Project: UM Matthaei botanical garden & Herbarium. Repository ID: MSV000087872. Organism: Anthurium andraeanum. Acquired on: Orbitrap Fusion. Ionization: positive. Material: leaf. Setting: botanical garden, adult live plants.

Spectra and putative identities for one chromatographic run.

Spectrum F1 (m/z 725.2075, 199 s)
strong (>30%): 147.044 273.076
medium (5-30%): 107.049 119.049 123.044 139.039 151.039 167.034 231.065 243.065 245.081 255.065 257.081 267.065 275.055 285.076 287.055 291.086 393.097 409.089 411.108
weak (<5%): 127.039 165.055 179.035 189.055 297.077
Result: Ion C36H37O16+, likely [M+H]+ of C36H36O16; structure open. Likely class: Flavonoids.
Ranked candidates for C36H36O16 [M+H]+: OCC1OC(OC2Cc3c(O)cc(O)c(C4c5c(O)cc(O)cc5OC(c5ccc(O)cc5)C4O)c3OC2c2ccc(O)c(O)c2)C(O)C(O)C1O: 0.09; OCC1OC(OC2C(c3ccc(O)cc3)Oc3cc(O)cc(O)c3C2c2c(O)cc(O)c3c2OC(c2ccc(O)c(O)c2)C(O)C3)C(O)C(O)C1O: 0.04; something else: 0.87
Peak assignments: m/z 107.049 C7H7O+; m/z 119.049 C8H7O+; m/z 123.044 C7H7O2+; m/z 139.039 C7H7O3+; m/z 147.044 C9H7O2+; m/z 151.039 C8H7O3+; m/z 165.055 C9H9O3+; m/z 167.034 C8H7O4+; m/z 231.065 C13H11O4+; m/z 243.065 C14H11O4+; m/z 245.081 C14H13O4+; m/z 255.065 C15H11O4+; m/z 257.081 C15H13O4+; m/z 267.065 C16H11O4+; m/z 273.076 C15H13O5+; m/z 275.055 C14H11O6+; m/z 285.076 C16H13O5+; m/z 287.055 C15H11O6+; m/z 291.086 C15H15O6+; m/z 297.077 C17H13O5+; m/z 393.097 C22H17O7+; m/z 411.108 C22H19O8+

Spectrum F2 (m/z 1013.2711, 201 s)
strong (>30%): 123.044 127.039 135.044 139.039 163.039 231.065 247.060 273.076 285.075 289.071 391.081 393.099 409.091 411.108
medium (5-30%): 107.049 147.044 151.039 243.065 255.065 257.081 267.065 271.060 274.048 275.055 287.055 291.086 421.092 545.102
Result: Ion C51H49O22+, likely [M+H]+ of C51H48O22; structure open. Likely class: Flavonoids.
Peak assignments: m/z 107.049 C7H7O+; m/z 123.044 C7H7O2+; m/z 127.039 C6H7O3+; m/z 135.044 C8H7O2+; m/z 139.039 C7H7O3+; m/z 147.044 C9H7O2+; m/z 151.039 C8H7O3+; m/z 163.039 C9H7O3+; m/z 231.065 C13H11O4+; m/z 243.065 C14H11O4+; m/z 247.060 C13H11O5+; m/z 255.065 C15H11O4+; m/z 257.081 C15H13O4+; m/z 267.065 C16H11O4+; m/z 271.060 C15H11O5+; m/z 273.076 C15H13O5+; m/z 274.048 C14H10O6+•; m/z 275.055 C14H11O6+; m/z 285.075 C16H13O5+; m/z 287.055 C15H11O6+; m/z 289.071 C15H13O6+; m/z 291.086 C15H15O6+; m/z 391.081 C22H15O7+; m/z 409.091 C22H17O8+; m/z 411.108 C22H19O8+; m/z 421.092 C23H17O8+

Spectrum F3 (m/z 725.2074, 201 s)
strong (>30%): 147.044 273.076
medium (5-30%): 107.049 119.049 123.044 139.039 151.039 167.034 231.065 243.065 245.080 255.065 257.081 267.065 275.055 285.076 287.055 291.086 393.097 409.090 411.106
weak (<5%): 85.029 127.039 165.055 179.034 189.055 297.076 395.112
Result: Ion C36H37O16+, likely [M+H]+ of C36H36O16; structure open. Likely class: Flavonoids.
Ranked candidates for C36H36O16 [M+H]+: OCC1OC(OC2Cc3c(O)cc(O)c(C4c5c(O)cc(O)cc5OC(c5ccc(O)cc5)C4O)c3OC2c2ccc(O)c(O)c2)C(O)C(O)C1O: 0.09; OCC1OC(OC2C(c3ccc(O)cc3)Oc3cc(O)cc(O)c3C2c2c(O)cc(O)c3c2OC(c2ccc(O)c(O)c2)C(O)C3)C(O)C(O)C1O: 0.04; something else: 0.87
Peak assignments: m/z 107.049 C7H7O+; m/z 119.049 C8H7O+; m/z 123.044 C7H7O2+; m/z 139.039 C7H7O3+; m/z 147.044 C9H7O2+; m/z 151.039 C8H7O3+; m/z 165.055 C9H9O3+; m/z 167.034 C8H7O4+; m/z 179.034 C9H7O4+; m/z 231.065 C13H11O4+; m/z 243.065 C14H11O4+; m/z 245.080 C14H13O4+; m/z 255.065 C15H11O4+; m/z 257.081 C15H13O4+; m/z 267.065 C16H11O4+; m/z 273.076 C15H13O5+; m/z 275.055 C14H11O6+; m/z 285.076 C16H13O5+; m/z 287.055 C15H11O6+; m/z 291.086 C15H15O6+; m/z 393.097 C22H17O7+; m/z 395.112 C22H19O7+; m/z 411.106 C22H19O8+

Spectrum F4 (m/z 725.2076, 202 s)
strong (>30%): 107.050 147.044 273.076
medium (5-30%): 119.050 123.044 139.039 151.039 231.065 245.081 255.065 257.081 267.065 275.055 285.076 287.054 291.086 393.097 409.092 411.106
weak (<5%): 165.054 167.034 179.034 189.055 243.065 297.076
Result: Ion C36H37O16+, likely [M+H]+ of C36H36O16; structure open. Likely class: Flavonoids.
Ranked candidates for C36H36O16 [M+H]+: OCC1OC(OC2Cc3c(O)cc(O)c(C4c5c(O)cc(O)cc5OC(c5ccc(O)cc5)C4O)c3OC2c2ccc(O)c(O)c2)C(O)C(O)C1O: 0.09; OCC1OC(OC2C(c3ccc(O)cc3)Oc3cc(O)cc(O)c3C2c2c(O)cc(O)c3c2OC(c2ccc(O)c(O)c2)C(O)C3)C(O)C(O)C1O: 0.04; something else: 0.87
Peak assignments: m/z 107.050 C7H7O+; m/z 119.050 C8H7O+; m/z 123.044 C7H7O2+; m/z 139.039 C7H7O3+; m/z 147.044 C9H7O2+; m/z 151.039 C8H7O3+; m/z 167.034 C8H7O4+; m/z 189.055 C11H9O3+; m/z 231.065 C13H11O4+; m/z 243.065 C14H11O4+; m/z 245.081 C14H13O4+; m/z 255.065 C15H11O4+; m/z 257.081 C15H13O4+; m/z 267.065 C16H11O4+; m/z 273.076 C15H13O5+; m/z 275.055 C14H11O6+; m/z 285.076 C16H13O5+; m/z 287.054 C15H11O6+; m/z 291.086 C15H15O6+; m/z 393.097 C22H17O7+; m/z 409.092 C22H17O8+

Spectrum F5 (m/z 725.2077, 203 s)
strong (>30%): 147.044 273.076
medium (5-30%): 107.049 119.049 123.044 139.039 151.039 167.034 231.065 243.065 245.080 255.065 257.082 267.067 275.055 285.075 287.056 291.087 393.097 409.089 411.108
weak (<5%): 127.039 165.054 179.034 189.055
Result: Ion C36H37O16+, likely [M+H]+ of C36H36O16; structure open. Likely class: Flavonoids.
Ranked candidates for C36H36O16 [M+H]+: OCC1OC(OC2Cc3c(O)cc(O)c(C4c5c(O)cc(O)cc5OC(c5ccc(O)cc5)C4O)c3OC2c2ccc(O)c(O)c2)C(O)C(O)C1O: 0.09; OCC1OC(OC2C(c3ccc(O)cc3)Oc3cc(O)cc(O)c3C2c2c(O)cc(O)c3c2OC(c2ccc(O)c(O)c2)C(O)C3)C(O)C(O)C1O: 0.04; something else: 0.87
Peak assignments: m/z 107.049 C7H7O+; m/z 119.049 C8H7O+; m/z 123.044 C7H7O2+; m/z 139.039 C7H7O3+; m/z 147.044 C9H7O2+; m/z 151.039 C8H7O3+; m/z 167.034 C8H7O4+; m/z 189.055 C11H9O3+; m/z 231.065 C13H11O4+; m/z 243.065 C14H11O4+; m/z 245.080 C14H13O4+; m/z 255.065 C15H11O4+; m/z 257.082 C15H13O4+; m/z 273.076 C15H13O5+; m/z 275.055 C14H11O6+; m/z 285.075 C16H13O5+; m/z 287.056 C15H11O6+; m/z 291.087 C15H15O6+; m/z 393.097 C22H17O7+; m/z 411.108 C22H19O8+

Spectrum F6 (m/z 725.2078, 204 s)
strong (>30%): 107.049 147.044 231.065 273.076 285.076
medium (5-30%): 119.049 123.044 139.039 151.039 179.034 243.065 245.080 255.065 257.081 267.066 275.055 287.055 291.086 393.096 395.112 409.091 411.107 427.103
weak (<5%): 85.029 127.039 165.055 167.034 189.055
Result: Ion C36H37O16+, likely [M+H]+ of C36H36O16; structure open. Likely class: Flavonoids.
Ranked candidates for C36H36O16 [M+H]+: OCC1OC(OC2Cc3c(O)cc(O)c(C4c5c(O)cc(O)cc5OC(c5ccc(O)cc5)C4O)c3OC2c2ccc(O)c(O)c2)C(O)C(O)C1O: 0.09; OCC1OC(OC2C(c3ccc(O)cc3)Oc3cc(O)cc(O)c3C2c2c(O)cc(O)c3c2OC(c2ccc(O)c(O)c2)C(O)C3)C(O)C(O)C1O: 0.04; something else: 0.87
Peak assignments: m/z 85.029 C4H5O2+; m/z 107.049 C7H7O+; m/z 119.049 C8H7O+; m/z 123.044 C7H7O2+; m/z 139.039 C7H7O3+; m/z 147.044 C9H7O2+; m/z 151.039 C8H7O3+; m/z 167.034 C8H7O4+; m/z 179.034 C9H7O4+; m/z 231.065 C13H11O4+; m/z 243.065 C14H11O4+; m/z 245.080 C14H13O4+; m/z 255.065 C15H11O4+; m/z 257.081 C15H13O4+; m/z 267.066 C16H11O4+; m/z 273.076 C15H13O5+; m/z 275.055 C14H11O6+; m/z 285.076 C16H13O5+; m/z 287.055 C15H11O6+; m/z 291.086 C15H15O6+; m/z 393.096 C22H17O7+; m/z 395.112 C22H19O7+; m/z 409.091 C22H17O8+; m/z 411.107 C22H19O8+; m/z 427.103 C22H19O9+

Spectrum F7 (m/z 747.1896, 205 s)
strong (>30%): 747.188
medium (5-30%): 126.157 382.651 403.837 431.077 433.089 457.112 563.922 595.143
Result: Ion C36H36NaO16+, likely [M+Na]+ of C36H36O16; structure open. Likely class: Flavonoids.
Peak assignments: m/z 431.077 C24H15O8+; m/z 433.089 C22H18NaO8+; m/z 747.188 C36H36NaO16+ precursor

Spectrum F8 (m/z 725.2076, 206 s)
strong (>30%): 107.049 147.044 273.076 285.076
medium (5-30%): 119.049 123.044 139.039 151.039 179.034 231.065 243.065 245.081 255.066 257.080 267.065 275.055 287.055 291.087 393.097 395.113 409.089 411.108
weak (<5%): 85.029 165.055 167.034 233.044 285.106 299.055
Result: Ion C36H37O16+, likely [M+H]+ of C36H36O16; structure open. Likely class: Flavonoids.
Ranked candidates for C36H36O16 [M+H]+: OCC1OC(OC2Cc3c(O)cc(O)c(C4c5c(O)cc(O)cc5OC(c5ccc(O)cc5)C4O)c3OC2c2ccc(O)c(O)c2)C(O)C(O)C1O: 0.09; OCC1OC(OC2C(c3ccc(O)cc3)Oc3cc(O)cc(O)c3C2c2c(O)cc(O)c3c2OC(c2ccc(O)c(O)c2)C(O)C3)C(O)C(O)C1O: 0.04; something else: 0.87
Peak assignments: m/z 107.049 C7H7O+; m/z 119.049 C8H7O+; m/z 123.044 C7H7O2+; m/z 139.039 C7H7O3+; m/z 147.044 C9H7O2+; m/z 151.039 C8H7O3+; m/z 167.034 C8H7O4+; m/z 179.034 C9H7O4+; m/z 231.065 C13H11O4+; m/z 243.065 C14H11O4+; m/z 245.081 C14H13O4+; m/z 255.066 C15H11O4+; m/z 257.080 C15H13O4+; m/z 267.065 C16H11O4+; m/z 273.076 C15H13O5+; m/z 275.055 C14H11O6+; m/z 285.076 C16H13O5+; m/z 287.055 C15H11O6+; m/z 291.087 C15H15O6+; m/z 393.097 C22H17O7+; m/z 395.113 C22H19O7+; m/z 411.108 C22H19O8+

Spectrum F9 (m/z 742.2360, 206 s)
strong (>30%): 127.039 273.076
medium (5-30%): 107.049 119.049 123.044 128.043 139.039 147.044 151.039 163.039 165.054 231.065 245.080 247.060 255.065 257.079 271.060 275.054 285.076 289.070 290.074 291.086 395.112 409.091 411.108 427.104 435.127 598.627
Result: Ion C36H40NO16+, likely [M+NH4]+ of C36H36O16; structure open. Likely class: Flavonoids.
Peak assignments: m/z 107.049 C7H7O+; m/z 119.049 C8H7O+; m/z 123.044 C7H7O2+; m/z 127.039 C6H7O3+; m/z 139.039 C7H7O3+; m/z 147.044 C9H7O2+; m/z 151.039 C8H7O3+; m/z 163.039 C9H7O3+; m/z 165.054 C9H9O3+; m/z 231.065 C13H11O4+; m/z 245.080 C14H13O4+; m/z 247.060 C13H11O5+; m/z 255.065 C15H11O4+; m/z 271.060 C15H11O5+; m/z 273.076 C15H13O5+; m/z 275.054 C14H11O6+; m/z 285.076 C16H13O5+; m/z 289.070 C15H13O6+; m/z 291.086 C15H15O6+; m/z 395.112 C22H19O7+; m/z 409.091 C22H17O8+; m/z 411.108 C22H19O8+; m/z 427.104 C22H19O9+; m/z 435.127 C21H23O10+

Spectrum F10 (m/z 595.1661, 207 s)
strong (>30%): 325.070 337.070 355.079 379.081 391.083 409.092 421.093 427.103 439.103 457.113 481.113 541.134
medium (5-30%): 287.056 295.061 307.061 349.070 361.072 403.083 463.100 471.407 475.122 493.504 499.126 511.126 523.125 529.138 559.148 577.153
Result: Level 2: Vicenin 2 | C27H30O15 | [M+H]+ | O=c1cc(-c2ccc(O)cc2)oc2c(C3OC(CO)C(O)C(O)C3O)c(O)c(C3OC(CO)C(O)C(O)C3O)c(O)c12. Compound class: Phenylpropanoids and polyketides > Flavonoids.
Peak assignments: m/z 287.056 C15H11O6+; m/z 295.061 C17H11O5+; m/z 307.061 C18H11O5+; m/z 325.070 C18H13O6+; m/z 337.070 C19H13O6+; m/z 427.103 C22H19O9+; m/z 457.113 C23H21O10+; m/z 481.113 C25H21O10+; m/z 499.126 C25H23O11+; m/z 511.126 C26H23O11+; m/z 523.125 C27H23O11+; m/z 541.134 C27H25O12+

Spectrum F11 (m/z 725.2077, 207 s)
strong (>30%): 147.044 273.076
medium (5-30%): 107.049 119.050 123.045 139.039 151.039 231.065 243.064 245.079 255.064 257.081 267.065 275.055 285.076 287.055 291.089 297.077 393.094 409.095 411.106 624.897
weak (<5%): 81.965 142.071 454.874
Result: Ion C36H37O16+, likely [M+H]+ of C36H36O16; structure open. Likely class: Flavonoids.
Ranked candidates for C36H36O16 [M+H]+: OCC1OC(OC2Cc3c(O)cc(O)c(C4c5c(O)cc(O)cc5OC(c5ccc(O)cc5)C4O)c3OC2c2ccc(O)c(O)c2)C(O)C(O)C1O: 0.09; OCC1OC(OC2C(c3ccc(O)cc3)Oc3cc(O)cc(O)c3C2c2c(O)cc(O)c3c2OC(c2ccc(O)c(O)c2)C(O)C3)C(O)C(O)C1O: 0.04; something else: 0.87
Peak assignments: m/z 107.049 C7H7O+; m/z 119.050 C8H7O+; m/z 123.045 C7H7O2+; m/z 139.039 C7H7O3+; m/z 147.044 C9H7O2+; m/z 151.039 C8H7O3+; m/z 231.065 C13H11O4+; m/z 243.064 C14H11O4+; m/z 255.064 C15H11O4+; m/z 257.081 C15H13O4+; m/z 267.065 C16H11O4+; m/z 273.076 C15H13O5+; m/z 275.055 C14H11O6+; m/z 285.076 C16H13O5+; m/z 287.055 C15H11O6+; m/z 297.077 C17H13O5+; m/z 411.106 C22H19O8+

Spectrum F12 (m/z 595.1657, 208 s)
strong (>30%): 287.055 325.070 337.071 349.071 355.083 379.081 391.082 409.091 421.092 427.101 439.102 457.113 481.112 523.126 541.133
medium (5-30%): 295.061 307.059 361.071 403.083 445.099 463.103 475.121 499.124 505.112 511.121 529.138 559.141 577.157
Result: C27H30O15, seen as [M+H]+. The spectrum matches Vicenin 2, O=c1cc(-c2ccc(O)cc2)oc2c(C3OC(CO)C(O)C(O)C3O)c(O)c(C3OC(CO)C(O)C(O)C3O)c(O)c12 (MSI level 2). Belongs to Flavonoids.
Peak assignments: m/z 287.055 C15H11O6+; m/z 295.061 C17H11O5+; m/z 325.070 C18H13O6+; m/z 337.071 C19H13O6+; m/z 427.101 C22H19O9+; m/z 445.099 C18H21O13+; m/z 457.113 C23H21O10+; m/z 463.103 C25H19O9+; m/z 481.112 C25H21O10+; m/z 499.124 C25H23O11+; m/z 505.112 C27H21O10+; m/z 523.126 C27H23O11+; m/z 541.133 C27H25O12+

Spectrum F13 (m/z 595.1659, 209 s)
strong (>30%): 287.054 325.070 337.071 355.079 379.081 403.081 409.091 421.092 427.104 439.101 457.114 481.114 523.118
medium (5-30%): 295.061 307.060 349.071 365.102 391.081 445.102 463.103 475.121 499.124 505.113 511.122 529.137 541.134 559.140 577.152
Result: C27H30O15, seen as [M+H]+. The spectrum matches Vicenin 2, O=c1cc(-c2ccc(O)cc2)oc2c(C3OC(CO)C(O)C(O)C3O)c(O)c(C3OC(CO)C(O)C(O)C3O)c(O)c12 (MSI level 2). Class: Phenylpropanoids and polyketides / Flavonoids.
Peak assignments: m/z 287.054 C15H11O6+; m/z 295.061 C17H11O5+; m/z 307.060 C18H11O5+; m/z 325.070 C18H13O6+; m/z 337.071 C19H13O6+; m/z 365.102 C21H17O6+; m/z 427.104 C22H19O9+; m/z 457.114 C23H21O10+; m/z 463.103 C25H19O9+; m/z 481.114 C25H21O10+; m/z 499.124 C25H23O11+; m/z 505.113 C27H21O10+; m/z 541.134 C27H25O12+

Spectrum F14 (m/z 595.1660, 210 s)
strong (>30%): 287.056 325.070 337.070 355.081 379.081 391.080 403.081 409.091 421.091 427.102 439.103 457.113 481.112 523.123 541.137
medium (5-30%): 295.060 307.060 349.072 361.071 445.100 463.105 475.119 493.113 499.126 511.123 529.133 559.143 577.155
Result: [M+H]+ of Vicenin 2 (C27H30O15); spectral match. c1(O)c(C2OC(CO)C(O)C(O)C2O)c(O)c(C2OC(CO)C(O)C(O)C2O)c2oc(-c3ccc(O)cc3)cc(=O)c12. Compound class: Phenylpropanoids and polyketides / Flavonoids.
Peak assignments: m/z 287.056 C15H11O6+; m/z 295.060 C17H11O5+; m/z 307.060 C18H11O5+; m/z 325.070 C18H13O6+; m/z 337.070 C19H13O6+; m/z 355.081 C19H15O7+; m/z 427.102 C22H19O9+; m/z 457.113 C23H21O10+; m/z 463.105 C25H19O9+; m/z 481.112 C25H21O10+; m/z 493.113 C26H21O10+; m/z 511.123 C26H23O11+; m/z 523.123 C27H23O11+; m/z 541.137 C27H25O12+; m/z 559.143 C27H27O13+

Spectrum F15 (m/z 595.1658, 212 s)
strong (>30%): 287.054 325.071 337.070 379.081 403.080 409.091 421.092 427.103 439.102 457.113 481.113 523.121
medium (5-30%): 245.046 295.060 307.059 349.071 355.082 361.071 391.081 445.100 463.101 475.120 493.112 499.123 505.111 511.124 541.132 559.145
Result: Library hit: Vicenin 2; C27H30O15; [M+H]+; C(O)C1OC(c2c(O)c(C3OC(CO)C(O)C(O)C3O)c3oc(-c4ccc(O)cc4)cc(=O)c3c2O)C(O)C(O)C1O. (Flavonoids).
Peak assignments: m/z 287.054 C15H11O6+; m/z 295.060 C17H11O5+; m/z 325.071 C18H13O6+; m/z 337.070 C19H13O6+; m/z 355.082 C19H15O7+; m/z 427.103 C22H19O9+; m/z 445.100 C18H21O13+; m/z 457.113 C23H21O10+; m/z 463.101 C25H19O9+; m/z 481.113 C25H21O10+; m/z 493.112 C26H21O10+; m/z 499.123 C25H23O11+; m/z 505.111 C27H21O10+; m/z 511.124 C26H23O11+; m/z 541.132 C27H25O12+; m/z 559.145 C27H27O13+

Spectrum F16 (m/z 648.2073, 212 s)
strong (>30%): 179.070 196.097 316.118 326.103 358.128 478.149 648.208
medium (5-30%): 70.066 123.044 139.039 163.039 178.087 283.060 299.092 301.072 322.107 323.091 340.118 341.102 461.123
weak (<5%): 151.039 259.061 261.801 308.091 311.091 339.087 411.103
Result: Ion C34H34NO12+, likely [M+H]+ of C34H33NO12; structure open.
Peak assignments: m/z 70.066 C4H8N+; m/z 123.044 C7H7O2+; m/z 139.039 C7H7O3+; m/z 151.039 C8H7O3+; m/z 163.039 C9H7O3+; m/z 178.087 C10H12NO2+; m/z 179.070 C10H11O3+; m/z 196.097 C10H14NO3+; m/z 259.061 C14H11O5+; m/z 283.060 C16H11O5+; m/z 299.092 C17H15O5+; m/z 301.072 C16H13O6+; m/z 308.091 C18H14NO4+; m/z 311.091 C18H15O5+; m/z 316.118 C17H18NO5+; m/z 322.107 C19H16NO4+; m/z 323.091 C19H15O5+; m/z 326.103 C18H16NO5+; m/z 339.087 C19H15O6+; m/z 340.118 C19H18NO5+; m/z 341.102 C19H17O6+; m/z 358.128 C19H20NO6+; m/z 461.123 C26H21O8+; m/z 478.149 C26H24NO8+; m/z 648.208 C34H34NO12+ precursor

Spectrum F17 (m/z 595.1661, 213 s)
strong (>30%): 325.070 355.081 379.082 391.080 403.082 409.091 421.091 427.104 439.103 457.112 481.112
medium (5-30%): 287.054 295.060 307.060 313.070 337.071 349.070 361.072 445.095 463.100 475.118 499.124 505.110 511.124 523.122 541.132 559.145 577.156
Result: [M+H]+ of Vicenin 2 (C27H30O15); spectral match. O=c1cc(-c2ccc(O)cc2)oc2c(C3OC(CO)C(O)C(O)C3O)c(O)c(C3OC(CO)C(O)C(O)C3O)c(O)c12. Compound class: Flavonoids.
Peak assignments: m/z 287.054 C15H11O6+; m/z 295.060 C17H11O5+; m/z 307.060 C18H11O5+; m/z 313.070 C17H13O6+; m/z 325.070 C18H13O6+; m/z 337.071 C19H13O6+; m/z 355.081 C19H15O7+; m/z 427.104 C22H19O9+; m/z 457.112 C23H21O10+; m/z 481.112 C25H21O10+; m/z 499.124 C25H23O11+; m/z 511.124 C26H23O11+; m/z 523.122 C27H23O11+; m/z 541.132 C27H25O12+; m/z 559.145 C27H27O13+

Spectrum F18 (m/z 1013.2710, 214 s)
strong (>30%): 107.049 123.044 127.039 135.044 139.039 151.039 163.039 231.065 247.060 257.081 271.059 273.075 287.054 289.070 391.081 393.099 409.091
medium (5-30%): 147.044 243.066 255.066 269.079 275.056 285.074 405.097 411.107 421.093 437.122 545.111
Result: Ion C51H49O22+, likely [M+H]+ of C51H48O22; structure open. Likely class: Flavonoids.
Peak assignments: m/z 107.049 C7H7O+; m/z 123.044 C7H7O2+; m/z 127.039 C6H7O3+; m/z 135.044 C8H7O2+; m/z 139.039 C7H7O3+; m/z 147.044 C9H7O2+; m/z 151.039 C8H7O3+; m/z 163.039 C9H7O3+; m/z 231.065 C13H11O4+; m/z 243.066 C14H11O4+; m/z 247.060 C13H11O5+; m/z 255.066 C15H11O4+; m/z 257.081 C15H13O4+; m/z 273.075 C15H13O5+; m/z 275.056 C14H11O6+; m/z 287.054 C15H11O6+; m/z 289.070 C15H13O6+; m/z 391.081 C22H15O7+; m/z 405.097 C23H17O7+; m/z 409.091 C22H17O8+; m/z 411.107 C22H19O8+; m/z 421.093 C23H17O8+; m/z 437.122 C24H21O8+

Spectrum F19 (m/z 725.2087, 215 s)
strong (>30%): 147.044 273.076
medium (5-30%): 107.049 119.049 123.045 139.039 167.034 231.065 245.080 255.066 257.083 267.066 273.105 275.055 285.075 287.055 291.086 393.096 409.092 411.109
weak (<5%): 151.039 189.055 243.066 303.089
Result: Ion C36H37O16+, likely [M+H]+ of C36H36O16; structure open. Likely class: Flavonoids.
Ranked candidates for C36H36O16 [M+H]+: OCC1OC(OC2Cc3c(O)cc(O)c(C4c5c(O)cc(O)cc5OC(c5ccc(O)cc5)C4O)c3OC2c2ccc(O)c(O)c2)C(O)C(O)C1O: 0.09; OCC1OC(OC2C(c3ccc(O)cc3)Oc3cc(O)cc(O)c3C2c2c(O)cc(O)c3c2OC(c2ccc(O)c(O)c2)C(O)C3)C(O)C(O)C1O: 0.04; something else: 0.87
Peak assignments: m/z 107.049 C7H7O+; m/z 119.049 C8H7O+; m/z 123.045 C7H7O2+; m/z 139.039 C7H7O3+; m/z 147.044 C9H7O2+; m/z 151.039 C8H7O3+; m/z 167.034 C8H7O4+; m/z 231.065 C13H11O4+; m/z 243.066 C14H11O4+; m/z 255.066 C15H11O4+; m/z 267.066 C16H11O4+; m/z 273.076 C15H13O5+; m/z 275.055 C14H11O6+; m/z 285.075 C16H13O5+; m/z 287.055 C15H11O6+; m/z 291.086 C15H15O6+; m/z 393.096 C22H17O7+; m/z 409.092 C22H17O8+; m/z 411.109 C22H19O8+

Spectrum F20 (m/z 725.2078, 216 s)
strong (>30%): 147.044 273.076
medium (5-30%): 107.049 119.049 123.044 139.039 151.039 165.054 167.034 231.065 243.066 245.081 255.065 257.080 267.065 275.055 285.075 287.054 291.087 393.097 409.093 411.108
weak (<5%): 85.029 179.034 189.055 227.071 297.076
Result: Ion C36H37O16+, likely [M+H]+ of C36H36O16; structure open. Likely class: Flavonoids.
Ranked candidates for C36H36O16 [M+H]+: OCC1OC(OC2Cc3c(O)cc(O)c(C4c5c(O)cc(O)cc5OC(c5ccc(O)cc5)C4O)c3OC2c2ccc(O)c(O)c2)C(O)C(O)C1O: 0.09; OCC1OC(OC2C(c3ccc(O)cc3)Oc3cc(O)cc(O)c3C2c2c(O)cc(O)c3c2OC(c2ccc(O)c(O)c2)C(O)C3)C(O)C(O)C1O: 0.04; something else: 0.87
Peak assignments: m/z 107.049 C7H7O+; m/z 119.049 C8H7O+; m/z 123.044 C7H7O2+; m/z 139.039 C7H7O3+; m/z 147.044 C9H7O2+; m/z 151.039 C8H7O3+; m/z 165.054 C9H9O3+; m/z 167.034 C8H7O4+; m/z 231.065 C13H11O4+; m/z 243.066 C14H11O4+; m/z 245.081 C14H13O4+; m/z 255.065 C15H11O4+; m/z 257.080 C15H13O4+; m/z 267.065 C16H11O4+; m/z 273.076 C15H13O5+; m/z 275.055 C14H11O6+; m/z 285.075 C16H13O5+; m/z 287.054 C15H11O6+; m/z 291.087 C15H15O6+; m/z 393.097 C22H17O7+; m/z 409.093 C22H17O8+; m/z 411.108 C22H19O8+
